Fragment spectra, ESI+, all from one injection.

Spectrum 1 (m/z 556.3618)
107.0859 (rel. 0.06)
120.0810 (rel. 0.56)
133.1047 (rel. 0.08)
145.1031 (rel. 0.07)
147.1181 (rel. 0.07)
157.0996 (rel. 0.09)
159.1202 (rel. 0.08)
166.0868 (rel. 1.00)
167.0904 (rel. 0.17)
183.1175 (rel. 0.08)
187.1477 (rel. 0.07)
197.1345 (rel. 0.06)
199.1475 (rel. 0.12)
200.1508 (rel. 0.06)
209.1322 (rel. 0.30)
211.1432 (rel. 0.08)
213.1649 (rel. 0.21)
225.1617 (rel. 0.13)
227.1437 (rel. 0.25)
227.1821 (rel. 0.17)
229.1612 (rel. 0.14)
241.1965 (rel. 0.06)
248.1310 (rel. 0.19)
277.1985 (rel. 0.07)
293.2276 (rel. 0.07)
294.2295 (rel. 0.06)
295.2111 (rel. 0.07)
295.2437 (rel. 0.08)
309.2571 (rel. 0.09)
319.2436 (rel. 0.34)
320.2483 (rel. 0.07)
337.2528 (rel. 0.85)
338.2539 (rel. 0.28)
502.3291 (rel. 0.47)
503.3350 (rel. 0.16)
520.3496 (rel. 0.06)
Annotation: [M+H]+ of Phe-CA (C33H49NO6); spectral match. CC(CCC(=O)NC(Cc1ccccc1)C(=O)O)C1CCC2C3C(O)CC4CC(O)CCC4(C)C3CC(O)C12C. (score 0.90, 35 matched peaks). Retention time: 5.8 min.
Peaks:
  107.0859 = C8H11+
  120.0810 = C8H10N+ phenylalanine immonium
  147.1181 = C11H15+
  166.0868 = C9H12NO2+ from *NC(Cc1ccccc1)C(=O)O
  209.1322 = C16H17+
  213.1649 = C16H21+
  227.1437 = C16H19O+
  241.1965 = C18H25+
  293.2276 = C22H29+
  295.2111 = C14H31O6+
  295.2437 = C22H31+
  309.2571 = C23H33+
  319.2436 = C24H31+
  337.2528 = C24H33O+
  502.3291 = C30H46O6+•

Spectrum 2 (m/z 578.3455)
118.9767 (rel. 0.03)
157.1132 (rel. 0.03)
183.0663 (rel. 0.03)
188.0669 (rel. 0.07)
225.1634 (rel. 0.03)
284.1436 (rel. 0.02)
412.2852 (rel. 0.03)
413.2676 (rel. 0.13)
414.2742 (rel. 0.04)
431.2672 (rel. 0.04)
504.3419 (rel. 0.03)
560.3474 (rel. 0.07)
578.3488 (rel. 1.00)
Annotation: Ion C33H49NNaO6+, likely [M+Na]+ of C33H49NO6; structure open. Class: Steroids and steroid derivatives. Retention time: 5.8 min.
Peaks:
  183.0663 = C9H11O4+
  225.1634 = C17H21+
  284.1436 = C21H18N+
  412.2852 = C26H38NO3+
  414.2742 = C24H39NaO4+•
  578.3488 = C33H49NNaO6+ (precursor)
Ranked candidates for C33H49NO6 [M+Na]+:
  0.14 Phe-CA, CC(CCC(=O)NC(Cc1ccccc1)C(=O)O)C1CCC2C3C(O)CC4CC(O)CCC4(C)C3CC(O)C12C
  0.03 Phe-gMCA, CC(CCC(=O)NC(Cc1ccccc1)C(=O)O)C1CCC2C3C(O)C(O)C4CC(O)CCC4(C)C3CCC12C (in silico)
  0.83 none of these

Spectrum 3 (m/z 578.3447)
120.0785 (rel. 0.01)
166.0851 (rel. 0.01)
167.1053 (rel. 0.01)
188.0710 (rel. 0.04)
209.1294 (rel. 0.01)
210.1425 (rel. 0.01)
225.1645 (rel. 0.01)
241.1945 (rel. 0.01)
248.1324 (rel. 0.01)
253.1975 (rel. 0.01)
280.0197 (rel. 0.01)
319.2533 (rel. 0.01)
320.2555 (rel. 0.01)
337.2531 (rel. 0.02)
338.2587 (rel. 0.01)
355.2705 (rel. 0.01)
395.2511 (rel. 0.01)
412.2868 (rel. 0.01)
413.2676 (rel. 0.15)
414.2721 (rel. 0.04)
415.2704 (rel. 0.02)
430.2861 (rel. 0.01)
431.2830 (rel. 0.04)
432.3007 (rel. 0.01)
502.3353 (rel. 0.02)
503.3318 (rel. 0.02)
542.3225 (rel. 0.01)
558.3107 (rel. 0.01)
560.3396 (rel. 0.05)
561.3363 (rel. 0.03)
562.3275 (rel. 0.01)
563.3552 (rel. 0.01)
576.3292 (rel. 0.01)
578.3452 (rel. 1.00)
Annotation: Phe-CA, CC(CCC(=O)NC(Cc1ccccc1)C(=O)O)C1CCC2C3C(O)CC4CC(O)CCC4(C)C3CC(O)C12C or a close isomer (C33H49NO6, [M+Na]+). Class: Steroids and steroid derivatives. Retention time: 5.8 min.
Peaks:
  120.0785 = C6H11NNa+
  166.0851 = C7H13NNaO2+
  167.1053 = C8H16NaO2+
  188.0710 = C11H10NO2+
  225.1645 = C17H21+
  241.1945 = C18H25+
  320.2555 = C18H35NNaO2+
  337.2531 = C24H33O+
  412.2868 = C26H38NO3+
  578.3452 = C33H49NNaO6+ (precursor)
Ranked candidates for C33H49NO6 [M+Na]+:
  0.24 Phe-CA, CC(CCC(=O)NC(Cc1ccccc1)C(=O)O)C1CCC2C3C(O)CC4CC(O)CCC4(C)C3CC(O)C12C
  0.76 none of these

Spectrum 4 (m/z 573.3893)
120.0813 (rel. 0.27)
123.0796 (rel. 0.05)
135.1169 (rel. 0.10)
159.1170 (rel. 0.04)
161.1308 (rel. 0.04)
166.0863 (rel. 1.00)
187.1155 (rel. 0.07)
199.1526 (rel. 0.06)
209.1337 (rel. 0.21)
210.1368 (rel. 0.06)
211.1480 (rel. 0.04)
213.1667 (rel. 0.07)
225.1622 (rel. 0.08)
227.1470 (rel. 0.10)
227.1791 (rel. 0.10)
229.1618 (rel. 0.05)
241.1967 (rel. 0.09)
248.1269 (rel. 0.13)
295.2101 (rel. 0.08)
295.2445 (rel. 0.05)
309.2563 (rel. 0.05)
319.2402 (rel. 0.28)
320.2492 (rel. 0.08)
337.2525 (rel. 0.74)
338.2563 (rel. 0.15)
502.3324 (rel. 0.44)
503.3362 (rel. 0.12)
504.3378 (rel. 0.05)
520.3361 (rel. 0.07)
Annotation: [M+NH4]+ of C33H49NO6. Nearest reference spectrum Phe-CA, CC(CCC(=O)NC(Cc1ccccc1)C(=O)O)C1CCC2C3C(O)CC4CC(O)CCC4(C)C3CC(O)C12C; the fit is partial, so an isomer is as likely. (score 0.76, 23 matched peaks). Retention time: 5.8 min.
Peaks:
  120.0813 = C8H10N+
  159.1170 = C12H15+
  166.0863 = C9H12NO2+
  209.1337 = C16H17+
  211.1480 = C16H19+
  227.1791 = C17H23+
  241.1967 = C18H25+
  319.2402 = C19H31N2O2+
  337.2525 = C24H33O+
  502.3324 = C33H44NO3+ (H9NO3 lost)

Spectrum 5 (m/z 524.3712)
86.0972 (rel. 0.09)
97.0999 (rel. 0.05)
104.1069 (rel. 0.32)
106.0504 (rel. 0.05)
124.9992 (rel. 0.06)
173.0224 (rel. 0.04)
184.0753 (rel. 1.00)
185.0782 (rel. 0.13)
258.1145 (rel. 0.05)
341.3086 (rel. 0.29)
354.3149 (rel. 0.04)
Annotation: Tentative: LPC 18:0 (C26H54NO7P, [M+H]+). Branching and the place of the chain on the backbone are not determined. Class: lysophosphatidylcholine. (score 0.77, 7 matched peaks). Retention time: 7.3 min.
Peaks:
  86.0972 = C5H12N+
  104.1069 = C5H14NO+
  124.9992 = C2H6O4P+
  184.0753 = C12H10NO+
  341.3086 = C24H39N+•

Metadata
Instrument: maXis
Preparation in this study: Synthetic standards diluted 1 in 50 and analysed by LC-MS/MS on a Bruker maXis instrument.
Method: Bruker maXis, 1 in 50 dilution
Run type: standard
Material: cholic acid conjugated with phenylalanine
Dataset: Amino Acid Conjugate Bile Acids
Repository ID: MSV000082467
